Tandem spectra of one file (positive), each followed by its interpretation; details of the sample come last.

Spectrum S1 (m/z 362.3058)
> 25 %: 91.0543 [C7H7+] 119.0856 [C9H11+] 362.3058 [precursor]
5–25 %: 179.0341 242.2114 [C14H28NO2+] 254.2474 [C16H32NO+] 270.2425 [C16H32NO2+ (C7H8 lost)] 317.0656
≤ 5 %: 84.0809 [C5H10N+] 117.0699 [C9H9+] 123.0444 125.0231 226.2169 [C14H28NO+] 252.2323 [C16H30NO+] 255.0647 291.0862 301.0712 319.0811
Ion formula C23H40NO2+; adduct and structure open. Retention 8.9 min.

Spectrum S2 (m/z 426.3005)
> 25 %: 426.3005 [precursor]
5–25 %: 81.0700 [C6H9+] 84.0810 [C5H10N+] 93.0700 [C7H9+] 95.0857 [C7H11+] 107.0855 [C8H11+] 121.0648 [C8H9O+] 147.1170 [C11H15+] 171.0801 [C12H11O+] 173.0960 [C12H13O+] 267.1738 [C19H23O+] 408.2910 [C27H38NO2+ (H2O lost)]
≤ 5 %: 70.0654 [C4H8N+] 109.1016 [C8H13+] 121.1013 [C9H13+] 133.1012 [C10H13+] 147.0805 [C10H11O+] 162.1278 [C11H16N+]
Ion formula C27H40NO3+; adduct and structure open. Retention 8.9 min.

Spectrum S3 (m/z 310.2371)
> 25 %: 95.0856 [C7H11+] 310.2374 [precursor]
5–25 %: 79.0544 [C6H7+] 81.0701 [C6H9+] 91.0542 [C7H7+] 93.0700 [C7H9+] 95.0492 [C6H7O+] 97.1013 [C7H13+] 107.0856 [C8H11+] 109.1012 [C8H13+] 119.0858 [C9H11+] 121.1012 [C9H13+] 125.0962 [C8H13O+] 182.1179 [C10H16NO2+] 210.1491 [C12H20NO2+] 222.1495 [C13H20NO2+ (C5H12O lost)] 275.2003 [C18H27O2+ (H2O + NH3 lost)] 292.2265 [C18H30NO2+ (H2O lost)]
Ion formula C18H32NO3+; adduct and structure open. Retention 8.9 min.

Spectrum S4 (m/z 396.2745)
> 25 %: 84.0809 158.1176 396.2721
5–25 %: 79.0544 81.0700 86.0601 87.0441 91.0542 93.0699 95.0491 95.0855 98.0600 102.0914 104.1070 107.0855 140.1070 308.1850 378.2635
No confident match or formula. Retention 9.0 min.

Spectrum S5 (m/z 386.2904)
> 25 %: 95.0855 [C7H11+] 198.1489 [C11H20NO2+] 244.1543 [C12H22NO4+] 368.2801 [C21H38NO4+ (H2O lost)] 386.2906 [precursor]
5–25 %: 72.0447 [C3H6NO+] 81.0700 [C6H9+] 93.0700 [C7H9+] 98.0601 [C5H8NO+] 109.1013 [C8H13+] 142.1226 [C8H16NO+] 156.1385 [C9H18NO+] 208.1333 [C12H18NO2+] 216.1596 [C11H22NO3+] 226.1441 [C12H20NO3+] 242.1751 [C13H24NO3+] 336.2530 [C20H34NO3+ (CH6O2 lost)] 354.2640 [C20H36NO4+ (CH4O lost)]
Best ion formula, uncertain: C21H40NO5+. Retention 9.0 min.

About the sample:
Organism: Solanum lycopersicum
Acquired on: Q Exactive
Run details: extract: methanol-water (1:1); material: Seedling; method: Scherzo column, positive ESI, Q Exactive; time: 24h
Study: Tomato Endophyte Positive Mode
MassIVE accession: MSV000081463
